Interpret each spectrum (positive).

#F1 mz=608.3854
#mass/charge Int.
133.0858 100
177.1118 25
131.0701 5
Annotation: HO-PEG13-OH, OCCOCCOCCOCCOCCOCCOCCOCCOCCOCCOCCOCCOCCO; C26H54O14, [M+NH4]+. No standard was run. Estimated probability 0.93. It comes off at 219 s.
Structure candidates for C26H54O14 [M+NH4]+, most likely first: HO-PEG13-OH, OCCOCCOCCOCCOCCOCCOCCOCCOCCOCCOCCOCCOCCO, p=93%; something else, p=7%
Assigned peaks: 177.1118 C8H17O4+ (piece *CCOCCOCCOCCO); 133.0858 C6H13O3+ (piece *CCOCCOCCO); 131.0701 C6H11O3+

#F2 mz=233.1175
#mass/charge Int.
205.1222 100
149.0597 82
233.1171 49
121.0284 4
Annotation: The ion is C14H17O3+. Estimated probability 1.00. It comes off at 231 s.
Assigned peaks: 233.1171 precursor; 205.1222 C13H17O2+; 149.0597 C9H9O2+; 121.0284 C7H5O2+

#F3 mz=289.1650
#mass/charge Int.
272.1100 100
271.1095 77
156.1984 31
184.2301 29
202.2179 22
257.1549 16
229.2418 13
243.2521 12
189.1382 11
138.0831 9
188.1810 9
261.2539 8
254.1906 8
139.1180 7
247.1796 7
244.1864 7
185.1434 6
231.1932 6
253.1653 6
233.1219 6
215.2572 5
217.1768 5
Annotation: No annotation. It comes off at 247 s.

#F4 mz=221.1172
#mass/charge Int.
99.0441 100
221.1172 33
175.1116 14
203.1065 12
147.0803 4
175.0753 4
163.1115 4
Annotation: Likely formula C13H16O3 ([M+H]+, ion C13H17O3+). Estimated probability 0.97. It comes off at 372 s.
Structure candidates for C13H16O3 [M+H]+, most likely first: 5-(4-ethoxyphenyl)-5-methyloxolan-2-one, CCOc1ccc(C2(C)CCC(=O)O2)cc1, p=10%; 1-(4-ethoxyphenyl)pentane-1,4-dione, CCOc1ccc(C(=O)CCC(C)=O)cc1, p=4%; something else, p=86%
Assigned peaks: 221.1172 precursor; 203.1065 C13H15O2+; 175.1116 C12H15O+; 175.0753 C11H11O2+; 163.1115 C11H15O+; 147.0803 C10H11O+; 99.0441 C5H7O2+

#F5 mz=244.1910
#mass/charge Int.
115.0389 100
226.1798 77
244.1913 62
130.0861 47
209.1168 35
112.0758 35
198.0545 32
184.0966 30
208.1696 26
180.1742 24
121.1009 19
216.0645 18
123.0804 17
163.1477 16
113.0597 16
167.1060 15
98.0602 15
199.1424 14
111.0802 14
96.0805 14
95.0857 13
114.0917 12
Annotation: Likely formula C13H25NO3 ([M+H]+, ion C13H26NO3+). Estimated probability 0.90. It comes off at 252 s.
Assigned peaks: 244.1913 precursor; 226.1798 C13H24NO2+; 208.1696 C13H22NO+; 180.1742 C12H22N+; 167.1060 C10H15O2+; 163.1477 C12H19+; 130.0861 C6H12NO2+; 123.0804 C8H11O+; 121.1009 C9H13+; 115.0389 C5H7O3+; 114.0917 C6H12NO+; 113.0597 C6H9O2+; 112.0758 C6H10NO+; 111.0802 C7H11O+; 98.0602 C5H8NO+; 96.0805 C6H10N+; 95.0857 C7H11+

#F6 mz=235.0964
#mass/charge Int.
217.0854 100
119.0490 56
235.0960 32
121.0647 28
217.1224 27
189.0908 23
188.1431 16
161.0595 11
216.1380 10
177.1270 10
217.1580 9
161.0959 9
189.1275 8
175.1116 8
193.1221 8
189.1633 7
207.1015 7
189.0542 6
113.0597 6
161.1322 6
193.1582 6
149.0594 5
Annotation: Likely formula C13H14O4 ([M+H]+, ion C13H15O4+). Estimated probability 0.93. It comes off at 359 s.
Assigned peaks: 235.0960 precursor; 217.0854 C13H13O3+; 207.1015 C12H15O3+; 189.0908 C12H13O2+; 189.0542 C11H9O3+; 161.0959 C11H13O+; 161.0595 C10H9O2+; 149.0594 C9H9O2+; 121.0647 C8H9O+; 119.0490 C8H7O+; 113.0597 C6H9O2+

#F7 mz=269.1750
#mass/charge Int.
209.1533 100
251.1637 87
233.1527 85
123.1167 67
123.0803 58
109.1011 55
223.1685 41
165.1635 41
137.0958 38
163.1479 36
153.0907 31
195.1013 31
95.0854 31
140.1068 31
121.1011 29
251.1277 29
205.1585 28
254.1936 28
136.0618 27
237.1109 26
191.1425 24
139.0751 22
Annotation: The ion is C15H25O4+. Estimated probability 0.99. It comes off at 353 s.
Assigned peaks: 251.1637 C15H23O3+; 233.1527 C15H21O2+; 223.1685 C14H23O2+; 209.1533 C13H21O2+; 205.1585 C14H21O+; 195.1013 C11H15O3+; 191.1425 C13H19O+; 165.1635 C12H21+; 163.1479 C12H19+; 153.0907 C9H13O2+; 139.0751 C8H11O2+; 137.0958 C9H13O+; 123.1167 C9H15+; 123.0803 C8H11O+; 121.1011 C9H13+; 109.1011 C8H13+; 95.0854 C7H11+

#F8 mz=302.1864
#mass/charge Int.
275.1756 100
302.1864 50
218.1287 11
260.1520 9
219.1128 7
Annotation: Likely formula C17H23N3O2 ([M+H]+, ion C17H24N3O2+). Estimated probability 0.95. It comes off at 458 s.
Assigned peaks: 302.1864 precursor; 275.1756 C16H23N2O2+; 219.1128 C12H15N2O2+; 218.1287 C12H16N3O+

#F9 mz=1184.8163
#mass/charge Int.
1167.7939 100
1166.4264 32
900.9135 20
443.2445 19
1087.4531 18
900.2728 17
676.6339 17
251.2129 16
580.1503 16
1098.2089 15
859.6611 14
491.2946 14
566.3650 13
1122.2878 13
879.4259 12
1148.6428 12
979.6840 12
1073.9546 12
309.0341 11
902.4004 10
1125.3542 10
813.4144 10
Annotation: Unknown. It comes off at 466 s.

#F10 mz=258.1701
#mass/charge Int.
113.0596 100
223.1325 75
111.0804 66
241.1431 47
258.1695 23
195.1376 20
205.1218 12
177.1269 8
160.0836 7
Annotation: The ion is C13H24NO4+. Estimated probability 1.00. It comes off at 303 s.
Assigned peaks: 258.1695 precursor; 241.1431 C13H21O4+; 223.1325 C13H19O3+; 205.1218 C13H17O2+; 195.1376 C12H19O2+; 177.1269 C12H17O+; 113.0596 C6H9O2+; 111.0804 C7H11O+

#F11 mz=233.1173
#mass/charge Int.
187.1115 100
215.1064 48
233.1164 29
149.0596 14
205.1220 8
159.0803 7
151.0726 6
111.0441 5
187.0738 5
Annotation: The ion is C14H17O3+. Estimated probability 0.99. It comes off at 356 s.
Assigned peaks: 233.1164 precursor; 215.1064 C14H15O2+; 205.1220 C13H17O2+; 187.1115 C13H15O+; 159.0803 C11H11O+; 149.0596 C9H9O2+; 111.0441 C6H7O2+

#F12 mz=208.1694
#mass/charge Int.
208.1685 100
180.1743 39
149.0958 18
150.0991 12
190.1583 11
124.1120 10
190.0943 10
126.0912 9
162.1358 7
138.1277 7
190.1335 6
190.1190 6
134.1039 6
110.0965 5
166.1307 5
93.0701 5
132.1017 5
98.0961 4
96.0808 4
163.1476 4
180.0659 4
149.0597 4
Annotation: The ion is C13H22NO+. Estimated probability 0.93. It comes off at 310 s.
Assigned peaks: 208.1685 precursor; 190.1583 C13H20N+; 180.1743 C12H22N+; 163.1476 C12H19+; 149.0958 C10H13O+; 138.1277 C9H16N+; 126.0912 C7H12NO+; 124.1120 C8H14N+; 110.0965 C7H12N+; 98.0961 C6H12N+; 96.0808 C6H10N+; 93.0701 C7H9+

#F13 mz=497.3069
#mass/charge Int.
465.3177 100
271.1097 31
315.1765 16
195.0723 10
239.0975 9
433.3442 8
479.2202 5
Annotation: Not annotated. It comes off at 264 s.

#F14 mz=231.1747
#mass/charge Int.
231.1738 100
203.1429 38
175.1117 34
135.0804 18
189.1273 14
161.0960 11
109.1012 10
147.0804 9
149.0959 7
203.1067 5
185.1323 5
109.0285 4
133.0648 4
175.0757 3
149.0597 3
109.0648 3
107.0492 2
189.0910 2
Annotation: The ion is C16H23O+. Estimated probability 0.99. It comes off at 562 s.
Assigned peaks: 231.1738 precursor; 203.1429 C14H19O+; 189.1273 C13H17O+; 185.1323 C14H17+; 175.1117 C12H15O+; 161.0960 C11H13O+; 149.0959 C10H13O+; 147.0804 C10H11O+; 135.0804 C9H11O+; 133.0648 C9H9O+; 109.1012 C8H13+; 109.0648 C7H9O+; 107.0492 C7H7O+

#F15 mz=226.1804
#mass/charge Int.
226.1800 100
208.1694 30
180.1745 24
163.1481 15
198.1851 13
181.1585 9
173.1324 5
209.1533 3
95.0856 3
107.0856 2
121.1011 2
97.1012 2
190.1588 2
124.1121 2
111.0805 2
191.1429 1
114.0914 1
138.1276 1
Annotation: The ion is C13H24NO2+. Estimated probability 1.00. It comes off at 226 s.
Assigned peaks: 226.1800 precursor; 209.1533 C13H21O2+; 208.1694 C13H22NO+; 198.1851 C12H24NO+; 191.1429 C13H19O+; 190.1588 C13H20N+; 181.1585 C12H21O+; 180.1745 C12H22N+; 173.1324 C13H17+; 163.1481 C12H19+; 138.1276 C9H16N+; 124.1121 C8H14N+; 121.1011 C9H13+; 114.0914 C6H12NO+; 111.0805 C7H11O+; 107.0856 C8H11+; 97.1012 C7H13+; 95.0856 C7H11+

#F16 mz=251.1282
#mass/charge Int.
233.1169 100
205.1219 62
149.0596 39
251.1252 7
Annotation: Likely formula C14H18O4 ([M+H]+, ion C14H19O4+). Class: Organooxygen compounds. Estimated probability 1.00. It comes off at 230 s.
Structure candidates for C14H18O4 [M+H]+, most likely first: 5-(4-ethoxyphenyl)-3-methyl-5-oxopentanoic acid, CCOc1ccc(C(=O)CC(C)CC(=O)O)cc1, p=22%; 6-(4-ethoxyphenyl)-6-oxohexanoic acid, CCOc1ccc(C(=O)CCCCC(=O)O)cc1, p=17%; something else, p=61%
Assigned peaks: 251.1252 precursor; 233.1169 C14H17O3+; 205.1219 C13H17O2+; 149.0596 C9H9O2+

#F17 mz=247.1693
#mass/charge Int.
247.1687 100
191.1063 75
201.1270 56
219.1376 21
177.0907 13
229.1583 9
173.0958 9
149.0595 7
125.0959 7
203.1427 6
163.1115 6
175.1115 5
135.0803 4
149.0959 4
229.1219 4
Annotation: The ion is C16H23O2+. Estimated probability 1.00. It comes off at 552 s.
Assigned peaks: 247.1687 precursor; 229.1583 C16H21O+; 219.1376 C14H19O2+; 203.1427 C14H19O+; 201.1270 C14H17O+; 191.1063 C12H15O2+; 177.0907 C11H13O2+; 175.1115 C12H15O+; 173.0958 C12H13O+; 163.1115 C11H15O+; 149.0959 C10H13O+; 149.0595 C9H9O2+; 135.0803 C9H11O+; 125.0959 C8H13O+

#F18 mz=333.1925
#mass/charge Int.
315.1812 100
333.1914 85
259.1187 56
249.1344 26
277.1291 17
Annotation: Likely formula C17H24N4O3 ([M+H]+, ion C17H25N4O3+). Estimated probability 0.99. It comes off at 394 s.
Structure candidates for C17H24N4O3 [M+H]+, most likely first: CN(C)c1cc2c(cc1NC(=O)C(C)(C)C)n(C)c(=O)c(=O)n2C, p=13%; CC(C)c1cnc2c(c1NC(=O)C(C)(C)C)c(=O)n(C)c(=O)n2C, p=7%; CCCc1cnc2c(c1NC(=O)C(C)(C)C)c(=O)n(C)c(=O)n2C, p=5%; something else, p=75%
Assigned peaks: 333.1914 precursor; 315.1812 C17H23N4O2+; 277.1291 C13H17N4O3+; 259.1187 C13H15N4O2+; 249.1344 C12H17N4O2+

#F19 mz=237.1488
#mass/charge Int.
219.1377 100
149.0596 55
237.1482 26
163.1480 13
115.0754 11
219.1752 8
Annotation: The ion is C14H21O3+. Estimated probability 1.00. It comes off at 381 s.
Assigned peaks: 237.1482 precursor; 219.1377 C14H19O2+; 163.1480 C12H19+; 149.0596 C9H9O2+; 115.0754 C6H11O2+

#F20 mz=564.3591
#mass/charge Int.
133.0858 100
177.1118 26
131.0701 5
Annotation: dodecaethylene glycol, OCCOCCOCCOCCOCCOCCOCCOCCOCCOCCOCCOCCO; C24H50O13, [M+NH4]+. No standard was run. Class: Organooxygen compounds. Estimated probability 0.92. It comes off at 220 s.
Structure candidates for C24H50O13 [M+NH4]+, most likely first: dodecaethylene glycol, OCCOCCOCCOCCOCCOCCOCCOCCOCCOCCOCCOCCO, p=92%; something else, p=8%
Assigned peaks: 177.1118 C8H17O4+ (piece *CCOCCOCCOCCO); 133.0858 C6H13O3+ (piece *CCOCCOCCO); 131.0701 C6H11O3+

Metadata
Organism or sample type: Homo sapiens
Instrument: LTQ Orbitrap Velos
This injection: method: lipidomics LC-MS/MS, HSST3 column, positive mode; material: primary lung fibroblasts; time: 36 h; treatment: mock infection (control)
Dataset: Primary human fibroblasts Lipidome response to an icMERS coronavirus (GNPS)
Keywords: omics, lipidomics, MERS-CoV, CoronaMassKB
